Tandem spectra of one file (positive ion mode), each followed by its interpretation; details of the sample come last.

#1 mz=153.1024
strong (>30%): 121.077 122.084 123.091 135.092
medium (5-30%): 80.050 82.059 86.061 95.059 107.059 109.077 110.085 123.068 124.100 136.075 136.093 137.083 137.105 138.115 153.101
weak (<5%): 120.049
C8H13N2O+; most likely C8H12N2O as [M+H]+. No structure assigned. Estimated probability 0.92. Retention time: 1.2 min.
Possible structures for C8H12N2O [M+H]+ (probability): 30% 2-(3,6-dimethylpyrazin-2-yl)ethanol, Cc1cnc(C)c(CCO)n1 | 7% 2-(5,6-dimethylpyrazin-2-yl)ethanol, Cc1ncc(CCO)nc1C | 6% Cc1cnc(CCO)c(C)n1 (in silico) | 57% something else

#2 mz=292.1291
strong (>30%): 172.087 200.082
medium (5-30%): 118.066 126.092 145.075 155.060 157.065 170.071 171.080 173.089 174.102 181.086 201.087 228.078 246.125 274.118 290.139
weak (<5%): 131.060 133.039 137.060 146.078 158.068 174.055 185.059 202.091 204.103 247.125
C14H18N3O4+; most likely C14H17N3O4 as [M+H]+. No structure assigned. Estimated probability 0.93. Retention time: 1.2 min.

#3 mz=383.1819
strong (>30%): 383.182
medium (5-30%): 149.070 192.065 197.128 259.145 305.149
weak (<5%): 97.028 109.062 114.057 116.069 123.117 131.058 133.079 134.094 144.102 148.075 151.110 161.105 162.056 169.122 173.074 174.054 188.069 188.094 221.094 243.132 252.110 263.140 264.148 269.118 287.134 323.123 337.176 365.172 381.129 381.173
Best formula C18H26N2O7 as [M+H]+; not identified further. Retention time: 1.3 min.

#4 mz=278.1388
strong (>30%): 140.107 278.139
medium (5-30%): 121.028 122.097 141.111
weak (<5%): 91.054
The ion is C15H20NO4+. Likely class: Benzene and substituted derivatives. Estimated probability 1.00. Retention time: 1.3 min.

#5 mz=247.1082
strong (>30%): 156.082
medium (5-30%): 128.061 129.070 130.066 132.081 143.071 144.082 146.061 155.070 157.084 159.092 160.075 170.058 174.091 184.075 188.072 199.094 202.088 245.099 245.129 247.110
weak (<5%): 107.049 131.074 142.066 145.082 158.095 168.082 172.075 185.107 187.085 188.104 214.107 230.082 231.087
C13H15N2O3+; most likely C13H14N2O3 as [M+H]+. No structure assigned. Estimated probability 0.96. Retention time: 1.5 min.
Possible structures for C13H14N2O3 [M+H]+ (probability): 38% O=C(O)C1Cc2c([nH]c3ccccc23)C(CO)N1 | 4% 3-(2-acetyl-1H-indol-3-yl)-2-aminopropanoic acid, CC(=O)c1[nH]c2ccccc2c1CC(N)C(=O)O | 3% 3-(3-acetylindol-3-yl)-2-aminopropanoic acid, CC(=O)C1(CC(N)C(=O)O)C=Nc2ccccc21 | 55% something else

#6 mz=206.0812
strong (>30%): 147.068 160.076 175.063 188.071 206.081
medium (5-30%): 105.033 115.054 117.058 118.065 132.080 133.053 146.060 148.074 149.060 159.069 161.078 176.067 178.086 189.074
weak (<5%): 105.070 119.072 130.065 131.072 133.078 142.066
C11H12NO3+; most likely C11H11NO3 as [M+H]+. No structure assigned. Estimated probability 0.92. Retention time: 1.5 min.

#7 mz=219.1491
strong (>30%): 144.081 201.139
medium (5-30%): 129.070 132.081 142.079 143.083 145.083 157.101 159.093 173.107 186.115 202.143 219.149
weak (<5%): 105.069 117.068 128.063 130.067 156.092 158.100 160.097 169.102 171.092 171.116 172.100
C13H19N2O+; most likely C13H18N2O as [M+H]+. No structure assigned. Estimated probability 0.96. Retention time: 1.5 min.

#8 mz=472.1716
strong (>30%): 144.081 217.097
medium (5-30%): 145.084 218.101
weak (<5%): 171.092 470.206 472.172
No confident match or formula. Retention time: 1.6 min.

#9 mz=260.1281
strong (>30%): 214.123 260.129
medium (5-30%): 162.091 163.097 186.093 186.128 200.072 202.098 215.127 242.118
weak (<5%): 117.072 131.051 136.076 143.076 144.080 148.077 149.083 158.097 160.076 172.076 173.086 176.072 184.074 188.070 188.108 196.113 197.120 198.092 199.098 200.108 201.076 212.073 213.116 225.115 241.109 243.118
C15H18NO3+; most likely C15H17NO3 as [M+H]+. No structure assigned. Estimated probability 0.91. Retention time: 1.7 min.

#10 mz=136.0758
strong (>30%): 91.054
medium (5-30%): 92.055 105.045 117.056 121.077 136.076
The ion is C8H10NO+. Estimated probability 1.00. Retention time: 1.7 min.

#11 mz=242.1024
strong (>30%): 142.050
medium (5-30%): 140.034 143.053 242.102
The ion is C11H16NO5+. Estimated probability 0.97. Retention time: 1.8 min.

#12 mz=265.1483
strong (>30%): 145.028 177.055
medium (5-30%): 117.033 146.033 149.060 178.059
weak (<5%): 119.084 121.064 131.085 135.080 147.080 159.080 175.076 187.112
Not annotated. Retention time: 1.9 min.

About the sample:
Source given for the study: food metagenome
Mass spectrometer: maXis
This injection: method: C18 reverse phase UHPLC, ESI positive, Bruker maXis impact HD; setting: solid material, frozen; food category: food_source_plant; extract: ethanol-water (19:1); material: paprika_ground
Study: GFOP - Food - Beverage - Data set 1
Accession: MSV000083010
